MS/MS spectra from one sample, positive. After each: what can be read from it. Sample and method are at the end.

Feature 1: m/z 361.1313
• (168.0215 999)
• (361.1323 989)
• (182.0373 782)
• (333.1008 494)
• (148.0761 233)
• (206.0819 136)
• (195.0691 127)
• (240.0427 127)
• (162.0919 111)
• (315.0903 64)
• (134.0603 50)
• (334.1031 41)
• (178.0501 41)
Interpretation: Likely formula C19H21ClN2O3 ([M+H]+, ion C19H22ClN2O3+). Likely class: Benzene and substituted derivatives. Observed at 23.0 min.
Fragment ions: 361.1323 precursor | 333.1008 C17H18ClN2O3+ loss of C2H4 | 315.0903 C17H16ClN2O2+ loss of C2H6O | 240.0427 C11H11ClNO3+ loss of C8H11N | 206.0819 C11H12NO3+ loss of C8H10ClN | 195.0691 C10H12ClN2+ loss of C9H10O3 | 182.0373 C9H9ClNO+ loss of C10H13NO2 | 178.0501 C9H8NO3+ loss of C10H14ClN | 168.0215 C8H7ClNO+ loss of C11H15NO2 | 162.0919 C10H12NO+ loss of C9H10ClNO2 | 148.0761 C9H10NO+ | 134.0603 C8H8NO+
Chance of each structure for C19H21ClN2O3 [M+H]+: 0.16 CCOC(=O)c1ccc(N(C)C(=O)c2ccc(N(C)C)c(Cl)c2)cc1 (in silico) | 0.84 something else

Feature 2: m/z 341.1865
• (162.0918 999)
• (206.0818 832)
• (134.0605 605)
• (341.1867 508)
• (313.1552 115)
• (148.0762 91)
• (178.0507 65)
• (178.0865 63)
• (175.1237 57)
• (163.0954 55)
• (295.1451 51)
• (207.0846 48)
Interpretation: Likely formula C20H24N2O3 ([M+H]+, ion C20H25N2O3+). Likely class: Benzene and substituted derivatives. Observed at 21.4 min.
Fragment ions: 341.1867 precursor | 313.1552 C18H21N2O3+ loss of C2H4 | 295.1451 C18H19N2O2+ loss of C2H6O | 206.0818 C11H12NO3+ loss of C9H13N | 178.0865 C10H12NO2+ loss of C10H13NO | 178.0507 C9H8NO3+ loss of C11H17N | 175.1237 C11H15N2+ loss of C9H10O3 | 162.0918 C10H12NO+ loss of C10H13NO2 | 148.0762 C9H10NO+ loss of C11H15NO2 | 134.0605 C8H8NO+

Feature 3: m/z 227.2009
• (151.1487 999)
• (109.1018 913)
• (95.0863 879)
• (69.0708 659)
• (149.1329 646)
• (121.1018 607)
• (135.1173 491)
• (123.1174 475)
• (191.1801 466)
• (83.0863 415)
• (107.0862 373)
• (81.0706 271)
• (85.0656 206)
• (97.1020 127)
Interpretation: Likely formula C14H26O2 ([M+H]+, ion C14H27O2+). Observed at 22.1 min.
Fragment ions: 191.1801 C14H23+ loss of 2 H2O | 151.1487 C11H19+ loss of C3H8O2 | 149.1329 C11H17+ loss of C3H10O2 | 123.1174 C9H15+ loss of C5H12O2 | 121.1018 C9H13+ loss of C5H14O2 | 109.1018 C8H13+ loss of C6H14O2 | 107.0862 C8H11+ loss of C6H16O2 | 97.1020 C7H13+ loss of C7H14O2 | 95.0863 C7H11+ loss of C7H16O2 | 85.0656 C5H9O+ loss of C9H18O | 83.0863 C6H11+ loss of C8H16O2 | 81.0706 C6H9+ loss of C8H18O2 | 69.0708 C5H9+ loss of C9H18O2

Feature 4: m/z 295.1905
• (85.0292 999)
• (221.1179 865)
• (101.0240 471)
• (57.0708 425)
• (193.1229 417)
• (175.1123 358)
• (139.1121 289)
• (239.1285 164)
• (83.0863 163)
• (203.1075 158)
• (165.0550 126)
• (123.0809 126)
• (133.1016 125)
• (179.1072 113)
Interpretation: Likely formula C17H26O4 ([M+H]+, ion C17H27O4+). Observed at 22.1 min.
Fragment ions: 239.1285 C13H19O4+ loss of C4H8 | 221.1179 C13H17O3+ loss of C4H10O | 193.1229 C12H17O2+ loss of C5H10O2 | 179.1072 C11H15O2+ loss of C6H12O2 | 175.1123 C12H15O+ loss of C5H12O3 | 165.0550 C9H9O3+ loss of C8H18O | 139.1121 C9H15O+ loss of C8H12O3 | 133.1016 C10H13+ loss of C7H14O4 | 123.0809 C8H11O+ loss of C9H16O3 | 101.0240 C4H5O3+ loss of C13H22O | 85.0292 C4H5O2+ | 83.0863 C6H11+ | 57.0708 C4H9+

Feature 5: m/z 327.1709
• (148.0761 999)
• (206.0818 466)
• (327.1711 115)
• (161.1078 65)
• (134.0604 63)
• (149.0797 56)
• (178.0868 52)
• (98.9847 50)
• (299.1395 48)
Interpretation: Likely formula C19H22N2O3 ([M+H]+, ion C19H23N2O3+). Likely class: Benzene and substituted derivatives. Observed at 20.8 min.
Fragment ions: 327.1711 precursor | 299.1395 C17H19N2O3+ loss of C2H4 | 206.0818 C11H12NO3+ loss of C8H11N | 178.0868 C10H12NO2+ loss of C9H11NO | 161.1078 C10H13N2+ loss of C9H10O3 | 148.0761 C9H10NO+ loss of C10H13NO2 | 134.0604 C8H8NO+ loss of C11H15NO2

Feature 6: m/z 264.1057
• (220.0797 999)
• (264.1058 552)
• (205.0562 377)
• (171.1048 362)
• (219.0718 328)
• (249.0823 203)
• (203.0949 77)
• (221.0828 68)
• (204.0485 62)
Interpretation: Likely formula C14H17NO2S ([M+H]+, ion C14H18NO2S+). Likely class: Naphthalenes. Observed at 20.7 min.
Fragment ions: 264.1058 precursor | 249.0823 C13H15NO2S+• | 220.0797 C12H14NOS+ loss of C2H4O | 219.0718 C12H13NOS+• | 205.0562 C11H11NOS+• | 204.0485 C11H10NOS+ loss of C3H8O | 171.1048 C12H13N+•

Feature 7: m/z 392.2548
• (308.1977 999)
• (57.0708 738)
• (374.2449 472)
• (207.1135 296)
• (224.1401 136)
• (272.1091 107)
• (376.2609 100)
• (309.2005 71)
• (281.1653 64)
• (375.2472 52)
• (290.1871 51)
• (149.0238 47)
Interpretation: Ion formula probably C21H34N3O4+. Observed at 23.6 min.
Fragment ions: 374.2449 C21H32N3O3+ loss of H2O | 308.1977 C16H26N3O3+ loss of C5H8O | 290.1871 C16H24N3O2+ loss of C5H10O2 | 281.1653 C18H21N2O+ loss of C3H13NO3 | 224.1401 C11H18N3O2+ loss of C10H16O2 | 207.1135 C11H15N2O2+ loss of C10H19NO2 | 149.0238 C8H5O3+ | 57.0708 C4H9+

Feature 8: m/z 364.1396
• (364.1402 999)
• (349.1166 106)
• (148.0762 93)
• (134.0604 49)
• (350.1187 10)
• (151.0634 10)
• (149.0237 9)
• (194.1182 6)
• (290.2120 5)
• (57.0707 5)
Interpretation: Formula only (level 4): ion C18H22NO7+; adduct uncertain. Observed at 20.8 min.
Fragment ions: 364.1402 precursor | 349.1166 C17H19NO7+• | 194.1182 C11H16NO2+ loss of C7H6O5 | 149.0237 C8H5O3+ | 148.0762 C9H10NO+ | 134.0604 C8H8NO+ | 57.0707 C4H9+

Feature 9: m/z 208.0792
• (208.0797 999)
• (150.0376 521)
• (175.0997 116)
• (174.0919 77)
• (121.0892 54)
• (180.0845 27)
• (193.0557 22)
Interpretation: Likely formula C11H13NOS ([M+H]+, ion C11H14NOS+). Likely class: Benzene and substituted derivatives. Observed at 19.7 min.
Fragment ions: 208.0797 precursor | 180.0845 C10H14NS+ loss of CO | 175.0997 C11H13NO+• | 174.0919 C11H12NO+ loss of H2S | 150.0376 C8H8NS+ loss of C3H6O | 121.0892 C8H11N+•
Chance of each structure for C11H13NOS [M+H]+: 0.18 CC(=O)C(=S)c1ccc(N(C)C)cc1 (in silico) | 0.82 something else

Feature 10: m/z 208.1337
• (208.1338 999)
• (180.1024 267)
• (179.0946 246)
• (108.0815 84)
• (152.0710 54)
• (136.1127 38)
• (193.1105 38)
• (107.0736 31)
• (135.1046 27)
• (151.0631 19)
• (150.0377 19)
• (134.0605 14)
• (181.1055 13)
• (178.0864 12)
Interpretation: Level 3: related to the [M+H]+ ion of m-Cumenyl methylcarbamate, CNC(=O)Oc1cccc(C(C)C)c1, with +CH2 (+14.0157 Da). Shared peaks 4, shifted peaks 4. Ion C12H18NO2+, neutral C12H17NO2. The scaffold is a hypothesis. Observed at 22.9 min.
Fragment ions: 208.1338 precursor | 193.1105 C11H15NO2+• | 180.1024 C10H14NO2+ loss of C2H4 | 179.0946 C10H13NO2+• | 136.1127 C9H14N+ loss of C3H4O2 | 135.1046 C9H13N+• | 134.0605 C8H8NO+ loss of C4H10O | 107.0736 C7H9N+•

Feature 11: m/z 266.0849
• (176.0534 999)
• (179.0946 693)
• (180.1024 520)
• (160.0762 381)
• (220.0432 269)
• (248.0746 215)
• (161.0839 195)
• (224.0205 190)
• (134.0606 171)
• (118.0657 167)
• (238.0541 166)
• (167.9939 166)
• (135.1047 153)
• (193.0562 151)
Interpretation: Likely formula C13H15NO3S ([M+H]+, ion C13H16NO3S+). Observed at 20.5 min.
Fragment ions: 248.0746 C13H14NO2S+ loss of H2O | 238.0541 C11H12NO3S+ loss of C2H4 | 220.0432 C11H10NO2S+ loss of C2H6O | 193.0562 C10H11NOS+• | 180.1024 C10H14NO2+ loss of C3H2OS | 179.0946 C10H13NO2+• | 176.0534 C10H10NS+ loss of C3H6O3 | 161.0839 C10H11NO+• | 160.0762 C10H10NO+ loss of C3H6O2S | 135.1047 C9H13N+• | 134.0606 C8H8NO+ loss of C5H8O2S | 118.0657 C8H8N+ loss of C5H8O3S

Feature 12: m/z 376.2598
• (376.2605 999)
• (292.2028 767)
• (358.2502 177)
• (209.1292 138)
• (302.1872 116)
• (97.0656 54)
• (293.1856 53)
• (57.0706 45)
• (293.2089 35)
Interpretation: The ion is C21H34N3O3+. Likely class: Benzene and substituted derivatives. Observed at 19.3 min.
Fragment ions: 376.2605 precursor | 358.2502 C21H32N3O2+ loss of H2O | 302.1872 C17H24N3O2+ loss of C4H10O | 292.2028 C16H26N3O2+ loss of C5H8O | 209.1292 C11H17N2O2+ loss of C10H17NO | 97.0656 C6H9O+ | 57.0706 C4H9+

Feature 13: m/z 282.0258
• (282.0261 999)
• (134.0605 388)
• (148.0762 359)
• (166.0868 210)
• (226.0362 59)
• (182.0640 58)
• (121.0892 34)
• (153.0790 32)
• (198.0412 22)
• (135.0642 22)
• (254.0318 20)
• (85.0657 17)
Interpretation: Formula only (level 4): C12H11NO3S2, [M+H]+. Observed at 20.5 min.
Fragment ions: 282.0261 precursor | 254.0318 C11H12NO2S2+ loss of CO | 226.0362 C10H12NOS2+ loss of C2O2 | 198.0412 C9H12NS2+ loss of C3O3 | 182.0640 C9H12NOS+ loss of C3O2S | 148.0762 C9H10NO+ loss of C3H2O2S2 | 134.0605 C8H8NO+ loss of C4H4O2S2

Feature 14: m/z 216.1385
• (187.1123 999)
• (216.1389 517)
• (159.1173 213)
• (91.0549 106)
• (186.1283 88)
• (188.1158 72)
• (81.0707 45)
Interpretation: The ion is C14H18NO+. Observed at 23.2 min.
Fragment ions: 216.1389 precursor | 187.1123 C13H15O+ loss of CH3N | 186.1283 C13H16N+ loss of CH2O | 159.1173 C12H15+ loss of C2H3NO | 91.0549 C7H7+ loss of C7H11NO | 81.0707 C6H9+ loss of C8H9NO

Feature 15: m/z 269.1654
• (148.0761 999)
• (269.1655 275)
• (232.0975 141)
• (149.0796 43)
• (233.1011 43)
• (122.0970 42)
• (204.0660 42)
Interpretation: Likely formula C17H20N2O ([M+H]+, ion C17H21N2O+). Likely class: Benzene and substituted derivatives. Observed at 19.5 min.
Fragment ions: 269.1655 precursor | 148.0761 C9H10NO+ loss of C8H11N | 122.0970 C8H12N+ loss of C9H9NO
Chance of each structure for C17H20N2O [M+H]+: 0.30 Michler`s ketone, CN(C)c1ccc(C(=O)c2ccc(N(C)C)cc2)cc1 | 0.12 4-(dimethylamino)-N-(2,6-dimethylphenyl)benzamide, Cc1cccc(C)c1NC(=O)c1ccc(N(C)C)cc1 | 0.08 4-(dimethylamino)-N-(3,5-dimethylphenyl)benzamide, Cc1cc(C)cc(NC(=O)c2ccc(N(C)C)cc2)c1 | 0.50 something else

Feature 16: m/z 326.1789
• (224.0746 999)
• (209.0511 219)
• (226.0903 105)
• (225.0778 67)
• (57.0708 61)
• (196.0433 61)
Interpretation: Ion formula probably C17H28NO3S+. Observed at 22.7 min.
Fragment ions: 226.0903 C11H16NO2S+ loss of C6H12O | 224.0746 C11H14NO2S+ loss of C6H14O | 209.0511 C10H11NO2S+• | 196.0433 C9H10NO2S+ loss of C8H18O | 57.0708 C4H9+

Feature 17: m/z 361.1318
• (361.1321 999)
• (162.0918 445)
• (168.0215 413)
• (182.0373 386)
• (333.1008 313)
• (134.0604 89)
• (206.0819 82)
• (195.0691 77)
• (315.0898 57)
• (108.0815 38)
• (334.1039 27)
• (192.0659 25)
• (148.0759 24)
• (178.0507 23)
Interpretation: Likely formula C19H21ClN2O3 ([M+H]+, ion C19H22ClN2O3+). Likely class: Benzene and substituted derivatives. Observed at 22.3 min.
Fragment ions: 361.1321 precursor | 333.1008 C17H18ClN2O3+ loss of C2H4 | 206.0819 C11H12NO3+ loss of C8H10ClN | 195.0691 C10H12ClN2+ loss of C9H10O3 | 192.0659 C10H10NO3+ loss of C9H12ClN | 182.0373 C9H9ClNO+ loss of C10H13NO2 | 178.0507 C9H8NO3+ loss of C10H14ClN | 168.0215 C8H7ClNO+ loss of C11H15NO2 | 162.0918 C10H12NO+ loss of C9H10ClNO2 | 148.0759 C9H10NO+ | 134.0604 C8H8NO+ | 108.0815 C7H10N+
Chance of each structure for C19H21ClN2O3 [M+H]+: 0.16 CCOC(=O)c1ccc(N(C)C(=O)c2ccc(N(C)C)c(Cl)c2)cc1 (in silico) | 0.84 something else

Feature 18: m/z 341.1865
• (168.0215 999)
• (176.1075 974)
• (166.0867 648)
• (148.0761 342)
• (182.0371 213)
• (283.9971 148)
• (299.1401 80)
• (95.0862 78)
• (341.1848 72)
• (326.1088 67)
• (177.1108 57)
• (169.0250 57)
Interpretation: The ion is C20H25N2O3+. Likely class: Benzene and substituted derivatives. Observed at 22.8 min.
Fragment ions: 341.1848 precursor | 299.1401 C17H19N2O3+ loss of C3H6 | 176.1075 C11H14NO+ loss of C9H11NO2 | 166.0867 C9H12NO2+ loss of C11H13NO | 148.0761 C9H10NO+ loss of C11H15NO2 | 95.0862 C7H11+

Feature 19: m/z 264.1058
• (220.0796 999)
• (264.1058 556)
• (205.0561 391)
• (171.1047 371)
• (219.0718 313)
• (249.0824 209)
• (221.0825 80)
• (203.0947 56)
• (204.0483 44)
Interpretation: Likely formula C14H17NO2S ([M+H]+, ion C14H18NO2S+). Likely class: Naphthalenes. Observed at 21.3 min.
Fragment ions: 264.1058 precursor | 249.0824 C13H15NO2S+• | 220.0796 C12H14NOS+ loss of C2H4O | 219.0718 C12H13NOS+• | 205.0561 C11H11NOS+• | 204.0483 C11H10NOS+ loss of C3H8O | 171.1047 C12H13N+•

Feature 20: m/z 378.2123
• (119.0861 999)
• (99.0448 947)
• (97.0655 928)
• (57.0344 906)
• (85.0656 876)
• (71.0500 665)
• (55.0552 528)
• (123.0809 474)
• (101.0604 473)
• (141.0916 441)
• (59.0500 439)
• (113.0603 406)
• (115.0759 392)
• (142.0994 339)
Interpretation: The ion is C17H32NO8+. Observed at 23.1 min.
Fragment ions: 141.0916 C8H13O2+ | 123.0809 C8H11O+ | 119.0861 C9H11+ | 115.0759 C6H11O2+ | 113.0603 C6H9O2+ | 101.0604 C5H9O2+ | 99.0448 C5H7O2+ | 97.0655 C6H9O+ | 85.0656 C5H9O+ | 71.0500 C4H7O+ | 59.0500 C3H7O+ | 57.0344 C3H5O+ | 55.0552 C4H7+
Chance of each structure for C17H28O8 [M+NH4]+: 0.17 C(OCC(COCC1CO1)(COCC1CO1)COCC1CO1)C1CO1 | 0.83 something else

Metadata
Run details: run type: blank; method: hydroxyl derivatization
Data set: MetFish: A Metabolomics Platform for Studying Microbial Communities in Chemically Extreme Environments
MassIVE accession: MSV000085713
